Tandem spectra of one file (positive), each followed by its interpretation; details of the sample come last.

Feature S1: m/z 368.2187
84.0789	17
86.0955	30	C5H12N+
112.0741	25
116.0695	27	C5H10NO2+
120.0805	39	C8H10N+
129.1009	14
136.0751	16	C8H10NO+
140.0709	100	C7H10NO2+
173.1285	30	C8H17N2O2+
201.1247	38	C12H15N3+•
207.1122	15	C11H15N2O2+
225.1617	30
253.1551	70	C13H21N2O3+
366.2040	20
Annotation: C18H30N3O5+; most likely C18H29N3O5 as [M+H]+. No structure assigned. Class: Polypeptides. (p = 0.96). Eluted at 3.0 min.
Possible structures for C18H29N3O5 [M+H]+ (probability): 0.09 CCC(C)C(NC(=O)C1CCCN1C(C)=O)C(=O)N1CCCC1C(=O)O (in silico); 0.08 CC(=O)N1CCCC1C(=O)NC(CC(C)C)C(=O)N1CCCC1C(=O)O (in silico); 0.83 none of these

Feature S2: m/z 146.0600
81.0278	5
82.9867	3
84.0836	5
103.0504	5
117.0554	5
118.0642	48	C8H8N+
146.0594	100	precursor
Annotation: Composition C9H8NO+; not identified further. (p = 0.96). Eluted at 3.0 min.

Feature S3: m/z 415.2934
86.0949	78
120.0813	29	C8H10N+
129.0991	16
147.1119	13	C6H15N2O2+
157.1335	61	C8H17N2O+
185.1289	90	C9H17N2O2+
185.1673	21
201.1239	14	C9H17N2O3+
215.1437	16	C15H19O+
231.1714	100	C11H23N2O3+
284.1981	98
285.2063	23
413.7828	19
415.2941	90	precursor
Annotation: C20H39N4O5+; most likely C20H38N4O5 as [M+H]+. No structure assigned. Class: Polypeptides. (p = 0.96). Eluted at 3.1 min.

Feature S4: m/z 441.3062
86.0951	45
110.0719	14	C5H8N3+
120.0798	25	C8H10N+
183.1479	12	C10H19N2O+
185.1649	14	C10H21N2O+
211.1447	23	C11H19N2O2+
213.1606	14	C11H21N2O2+
215.1450	16
229.1552	100	C11H21N2O3+
230.1609	20
326.2076	14	C16H28N3O4+
326.2486	15
439.2941	25
441.3055	28	precursor
Annotation: C22H41N4O5+; most likely C22H40N4O5 as [M+H]+. No structure assigned. (p = 0.96). Eluted at 3.2 min.

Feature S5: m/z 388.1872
86.0949	29
98.0598	19	C5H8NO+
116.0696	100	C5H10NO2+
120.0794	21
126.0562	30
130.0657	13	C9H8N+
159.0903	17
245.1289	36	C14H17N2O2+
258.1273	13	C19H16N+
273.1235	44	C15H17N2O3+
303.1725	12
304.1672	13	C18H24O4+•
386.2253	16
388.1861	33	precursor
Annotation: C20H26N3O5+; most likely C20H25N3O5 as [M+H]+. No structure assigned. (p = 0.92). Eluted at 3.2 min.
Possible structures for C20H25N3O5 [M+H]+ (probability): 0.20 O=CN1CCCC1C(=O)NC(Cc1ccccc1)C(=O)N1CCCC1C(=O)O (in silico); 0.80 none of these

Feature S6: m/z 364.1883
86.0943	11
179.1185	11	C10H15N2O+
193.1338	15	C11H17N2O+
207.1138	8	C11H15N2O2+
212.1283	8	C11H18NO3+
221.1293	18	C12H17N2O2+
223.1455	7
239.1404	16	C15H17N3+•
292.2048	10
293.2101	7
320.2002	17
336.1930	81	C17H26N3O4+
337.2008	17
364.1888	100	precursor
Annotation: Composition C18H26N3O5+; not identified further. (p = 0.92). Eluted at 3.6 min.

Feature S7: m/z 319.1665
124.0753	10	C7H10NO+
134.0576	8
148.0764	67	C9H10NO+
149.0787	13
166.0868	100	C9H12NO2+
194.0815	71	C10H12NO3+
195.0870	12
259.1472	10
273.1605	28	C16H21N2O2+
291.1710	21	C16H23N2O3+
301.1570	67
302.1004	10
302.1570	16
319.1670	90	precursor
Annotation: C17H23N2O4+; most likely C17H22N2O4 as [M+H]+. No structure assigned. (p = 0.93). Eluted at 3.7 min.

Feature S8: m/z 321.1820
136.0751	17	C8H10NO+
148.0755	33	C9H10NO+
150.0920	24	C9H12NO+
166.0871	35	C9H12NO2+
168.1018	61	C9H14NO2+
178.0853	26	C10H12NO2+
194.0802	36	C10H12NO3+
196.0976	28	C10H14NO3+
293.1871	32	C16H25N2O3+
301.1557	44
303.1701	68	C17H23N2O3+
304.1784	16	C17H24N2O3+•
319.1665	47
321.1825	100	precursor
Annotation: C17H25N2O4+; most likely C17H24N2O4 as [M+H]+. No structure assigned. (p = 0.94). Eluted at 3.8 min.

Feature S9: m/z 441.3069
86.0962	14	C5H12N+
116.0729	3
120.0831	5
183.1488	5	C10H19N2O+
199.1797	4	C11H23N2O+
201.1225	4
215.1401	100	C10H19N2O3+
216.1415	9
227.1765	6	C12H23N2O2+
229.1574	5	C16H21O+
369.2422	5
403.2509	3
439.1951	4
441.3069	34	precursor
Annotation: C22H41N4O5+; most likely C22H40N4O5 as [M+H]+. No structure assigned. Class: Polypeptides. (p = 0.94). Eluted at 4.0 min.
Possible structures for C22H40N4O5 [M+H]+ (probability): 0.05 CC(C)CC(N)C(=O)NC(CC(C)C)C(=O)N1CCCC1C(=O)NC(C(=O)O)C(C)C (in silico); 0.03 CCC(C)C(NC(=O)C(N)CC(C)C)C(=O)N1CCCC1C(=O)NC(C(=O)O)C(C)C (in silico); 0.03 CCC(C)C(N)C(=O)NC(CC(C)C)C(=O)N1CCCC1C(=O)NC(C(=O)O)C(C)C (in silico); 0.89 none of these

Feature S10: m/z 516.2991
84.0797	12	C5H10N+
86.0949	27
120.0792	16
126.0222	19	C2H8NO3S+
130.0486	16
213.1620	10
337.2518	42	C24H33O+
355.2614	11	C24H35O2+
462.2711	42
463.2701	11	C23H43O7S+
480.2789	100	C26H42NO5S+
481.2829	28
482.2773	17
514.3149	10
Annotation: Composition C26H46NO7S+; not identified further. Class: Steroids and steroid derivatives. (p = 0.99). Eluted at 4.0 min.
Possible structures for C26H45NO7S [M+H]+ (probability): 0.14 taurohyocholic acid, CC(CCC(=O)NCCS(=O)(=O)O)C1CCC2C3C(O)C(O)C4CC(O)CCC4(C)C3CCC12C; 0.08 CC(CCC(=O)NCCS(=O)(=O)O)C1CCC2C3(O)CCC4CC(O)CCC4(C)C3CC(O)C12C; 0.78 none of these

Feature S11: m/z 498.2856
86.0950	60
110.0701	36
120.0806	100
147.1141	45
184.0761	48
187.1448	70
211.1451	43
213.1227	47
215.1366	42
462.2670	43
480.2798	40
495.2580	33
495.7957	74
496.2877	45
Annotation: No confident match or formula. Eluted at 4.0 min.

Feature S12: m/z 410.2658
116.0701	21	C5H10NO2+
168.1389	32	C10H18NO+
196.1337	100	C11H18NO2+
197.1361	14
267.2055	11	C15H27N2O2+
293.2154	5
295.2050	85	C19H25N3+•
296.2071	18
354.2534	10
372.2560	5
372.2752	6
373.2711	6
390.2709	6
410.2657	14	precursor
Annotation: C21H36N3O5+; most likely C21H35N3O5 as [M+H]+. No structure assigned. Class: Carboxylic acids and derivatives. (p = 0.96). Eluted at 4.4 min.

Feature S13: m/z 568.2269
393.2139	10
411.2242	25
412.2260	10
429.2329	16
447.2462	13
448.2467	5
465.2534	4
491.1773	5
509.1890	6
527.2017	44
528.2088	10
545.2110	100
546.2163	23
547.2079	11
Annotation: No confident match or formula. Eluted at 4.7 min.

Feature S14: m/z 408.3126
159.1191	17
177.1275	18	C12H17O+
235.1164	8
254.1992	8
313.2167	10	C21H29O2+
353.2493	27
355.2649	100	C24H35O2+
356.2659	12
371.2621	29
373.2718	55	C24H37O3+
374.2828	10	C24H38O3+•
388.2607	20
389.2681	29
406.2709	10
Annotation: Composition C24H42NO4+; not identified further. Class: Steroids and steroid derivatives. (p = 0.99). Eluted at 4.7 min.
Possible structures for C24H38O4 [M+NH4]+ (probability): 0.26 3a,7k-chenodeoxy-cholic-acid, CC(CCC(=O)O)C1CCC2C3C(=O)CC4CC(O)CCC4(C)C3CCC12C; 0.14 7alpha-hydroxy-3-oxo-5beta-cholan-24-oate, CC(CCC(=O)O)C1CCC2C3C(O)CC4CC(=O)CCC4(C)C3CCC12C; 0.04 CC(CCC(=O)O)C1CCC2C3CC(=O)C4CC(O)CCC4(C)C3CCC12C; 0.04 12-Ketolithocholic acid, CC(CCC(=O)O)C1CCC2C3CCC4CC(O)CCC4(C)C3CC(=O)C12C; 0.03 12alpha-hydroxy-3-oxo-5beta-cholan-24-oate, CC(CCC(=O)O)C1CCC2C3CCC4CC(=O)CCC4(C)C3CC(O)C12C; 0.49 none of these

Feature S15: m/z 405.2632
305.2276	14	C23H29+
323.2365	19	C23H31O+
333.2233	13
351.2314	73	C24H31O2+
353.2468	35
355.2655	19
369.2432	67	C24H33O3+
370.2483	18
371.2584	32
373.2726	14
387.2545	100	C24H35O4+
388.2566	22
389.2710	45
405.2632	29	precursor
Annotation: Composition C24H37O5+; not identified further. (p = 1.00). Eluted at 4.8 min.

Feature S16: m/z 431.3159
85.0268	11
121.1018	22	C9H13+
133.1005	15	C10H13+
173.1285	14
213.1640	16	C16H21+
255.2099	11	C19H27+
355.2632	15	C24H35O2+
399.3396	10
413.3061	100	C27H41O3+
414.3081	45
429.2240	11
429.2651	17
429.2956	24
431.3151	52	precursor
Annotation: Composition C27H43O4+; not identified further. (p = 0.97). Eluted at 5.0 min.

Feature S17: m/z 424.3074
169.1059	5
187.1548	6
199.1485	5	C15H19+
265.1987	5
311.2335	5
323.2606	5
335.2375	8	C24H31O+
353.2488	16	C24H33O2+
371.2592	100	C24H35O3+
372.2616	19
389.2696	18	C24H37O4+
408.2337	5
422.2668	6
424.3064	40	precursor
Annotation: Composition C24H42NO5+; not identified further. Class: Steroids and steroid derivatives. (p = 0.99). Eluted at 5.6 min.
Possible structures for C24H38O5 [M+NH4]+ (probability): 0.26 3-alpha-7-beta-12-keto, CC(CCC(=O)O)C1CCC2C3C(O)CC4CC(O)CCC4(C)C3CC(=O)C12C; 0.13 7-Ketodeoxycholic acid, CC(CCC(=O)O)C1CCC2C3C(=O)CC4CC(O)CCC4(C)C3CC(O)C12C; 0.05 3alpha,9alpha-Dihydroxy-11-oxo-5beta-cholan-24-oic Acid, CC(CCC(=O)O)C1CCC2C3CCC4CC(O)CCC4(C)C3(O)C(=O)CC12C; 0.03 3-Dehydrocholic acid, CC(CCC(=O)O)C1CCC2C3C(O)CC4CC(=O)CCC4(C)C3CC(O)C12C; 0.53 none of these

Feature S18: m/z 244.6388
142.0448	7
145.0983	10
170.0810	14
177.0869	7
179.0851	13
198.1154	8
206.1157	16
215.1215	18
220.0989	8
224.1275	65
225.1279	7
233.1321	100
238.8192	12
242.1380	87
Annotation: Unassigned. Eluted at 5.7 min.

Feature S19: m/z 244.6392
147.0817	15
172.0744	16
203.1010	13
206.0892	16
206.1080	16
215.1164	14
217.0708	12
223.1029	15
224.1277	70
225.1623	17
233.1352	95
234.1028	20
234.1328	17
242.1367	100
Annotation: No annotation. Eluted at 5.7 min.

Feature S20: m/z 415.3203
131.0850	10	C10H11+
133.1032	16
145.1009	10	C11H13+
147.1164	16	C11H15+
159.1140	10
213.1673	16
215.1799	8	C16H23+
255.2101	13	C19H27+
357.2781	9	C24H37O2+
395.2966	9
397.3106	100	C27H41O2+
398.3130	25
413.3024	26
415.3192	85	precursor
Annotation: Composition C27H43O3+; not identified further. Class: Steroids and steroid derivatives. (p = 0.95). Eluted at 5.8 min.

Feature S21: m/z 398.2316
131.0833	10
137.0988	14
137.1310	20
149.1358	12
166.1313	16
177.1280	10	C12H17O+
197.1310	14
213.1655	15
241.2039	12
257.2122	100	C15H29O3+
261.2327	11
279.1109	11
343.2263	11
398.2311	76	precursor
Annotation: [M+H]+ of LPE 12:0, C17H36NO7P (rule-based lipid annotation). Eluted at 5.8 min.

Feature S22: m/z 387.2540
155.0844	6	C12H11+
157.1028	3
173.0952	5	C12H13O+
183.1184	7
195.1160	5	C15H15+
210.1420	4
311.2013	18	C21H27O2+
351.2347	6
353.2394	4
355.2640	5
369.2436	54	C24H33O3+
370.2480	13
385.2799	6
387.2545	100	precursor
Annotation: Composition C24H35O4+; not identified further. Class: Steroids and steroid derivatives. (p = 1.00). Eluted at 5.8 min.
Possible structures (probability): 0.30 12alpha-hydroxy-3-oxochola-4,6-dien-24-oate, CC(CCC(=O)O)C1CCC2C3C=CC4=CC(=O)CCC4(C)C3CC(O)C12C as [M+H]+; 0.05 7alpha,12alpha-dihydroxy-3-oxochol-4-en-24-oate, CC(CCC(=O)O)C1CCC2C3C(O)CC4=CC(=O)CCC4(C)C3CC(O)C12C as [M+H-H2O]+; 0.65 none of these

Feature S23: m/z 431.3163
133.0659	8
159.1156	6	C12H15+
195.1154	5	C15H15+
213.1630	6	C16H21+
297.1299	6
331.2597	6
395.2947	18	C27H39O2+
413.2529	6
413.3063	42	C27H41O3+
414.3080	11
415.3130	7
429.2610	5
429.3439	6
431.3169	100	precursor
Annotation: Composition C27H43O4+; not identified further. (p = 0.93). Eluted at 6.1 min.

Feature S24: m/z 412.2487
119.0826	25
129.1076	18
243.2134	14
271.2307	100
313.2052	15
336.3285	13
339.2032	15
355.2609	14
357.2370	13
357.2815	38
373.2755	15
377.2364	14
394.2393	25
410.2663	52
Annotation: No annotation. Eluted at 6.2 min.

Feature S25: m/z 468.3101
125.0008	4
184.0740	100	C5H15NO4P+
185.0769	7
285.2445	6
468.3084	47	precursor
Annotation: Composition C22H47NO7P+; not identified further. Class: Glycerophospholipids. (p = 1.00). Eluted at 6.5 min.

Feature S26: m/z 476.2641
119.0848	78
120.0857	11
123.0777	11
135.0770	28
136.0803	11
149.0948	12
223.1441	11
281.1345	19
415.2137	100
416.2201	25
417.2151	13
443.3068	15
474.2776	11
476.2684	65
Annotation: No annotation. Eluted at 6.5 min.

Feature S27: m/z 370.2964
85.0269	26
86.0294	2
121.0998	2
144.1019	3	C7H14NO2+
188.0902	2
189.1018	2
191.1828	5
209.1947	3
271.1539	2
284.2637	2
291.1987	3
311.2195	4	C18H31O4+
368.2351	5
370.2951	100	precursor
Annotation: Lipid: CAR 14:1 (C21H39NO4, [M+H]+). Eluted at 6.6 min.

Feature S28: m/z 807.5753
184.0745	7
329.2466	18
330.2484	7
347.2558	10
357.2798	11	C24H37O2+
358.2823	10
411.2185	5	C25H31O5+
413.2683	43
414.2712	12
415.2825	100
416.2880	20
433.2932	10
608.4223	8
807.5723	23	precursor
Annotation: Composition C48H80NaO8+; not identified further. Class: Steroids and steroid derivatives. (p = 1.00). Eluted at 6.8 min.

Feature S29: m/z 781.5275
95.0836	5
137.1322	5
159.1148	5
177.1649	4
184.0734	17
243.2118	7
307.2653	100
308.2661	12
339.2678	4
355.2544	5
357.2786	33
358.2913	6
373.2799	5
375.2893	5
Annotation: Unassigned. Eluted at 6.9 min.

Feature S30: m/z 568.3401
125.0002	11	C2H6O4P+
146.9802	2
184.0740	100	C5H15NO4P+
185.0784	8
383.2616	3
385.2758	3
507.2519	8
550.3278	3
566.3254	17
568.3414	63	precursor
Annotation: Composition C30H51NO7P+; not identified further. Class: Glycerophospholipids. (p = 0.99). Eluted at 7.2 min.

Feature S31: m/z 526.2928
104.1047	3
133.1014	3	C10H13+
184.0739	5	C5H15NO4P+
354.2813	7
385.2748	33	C25H37O3+
386.2733	7
481.2313	8	C25H38O7P+
482.2329	4
508.2841	17	C27H43NO6P+
509.2865	3
523.3472	9
524.2764	10
524.3703	3
526.2924	100	precursor
Annotation: Composition C27H45NO7P+; not identified further. Class: Glycerophospholipids. (p = 1.00). Eluted at 7.3 min.

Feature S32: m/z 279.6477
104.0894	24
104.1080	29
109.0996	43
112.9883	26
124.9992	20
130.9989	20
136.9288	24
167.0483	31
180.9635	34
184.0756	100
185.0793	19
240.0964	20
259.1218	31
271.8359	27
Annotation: Unassigned. Eluted at 7.3 min.

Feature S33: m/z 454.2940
155.0112	3
216.0637	4	C5H15NO6P+
282.2802	10	C18H36NO+
313.2751	100	C19H37O3+
314.2788	17
393.2409	8	C19H38O6P+
436.2833	27	C21H43NO6P+
437.2867	5
454.2944	100	precursor
Annotation: [M+H]+ of LPE 16:0, C21H44NO7P (rule-based lipid annotation). Eluted at 7.5 min.

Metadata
Organism: Mus musculus
Mass spectrometer: maXis
Preparation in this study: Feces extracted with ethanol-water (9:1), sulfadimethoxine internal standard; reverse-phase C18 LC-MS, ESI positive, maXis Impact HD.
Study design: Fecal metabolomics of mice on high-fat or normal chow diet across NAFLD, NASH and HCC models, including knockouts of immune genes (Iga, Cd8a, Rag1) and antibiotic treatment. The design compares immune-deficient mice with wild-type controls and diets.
This injection: antibiotics: none; genotype: Iga knockout; treatment: high-fat diet; time: 11 months; material: feces; method: reverse phase C18, ESI positive, maXis Impact HD; strain: C57Bl/6; health: obese no IgA; extract: ethanol-water (9:1)
Project: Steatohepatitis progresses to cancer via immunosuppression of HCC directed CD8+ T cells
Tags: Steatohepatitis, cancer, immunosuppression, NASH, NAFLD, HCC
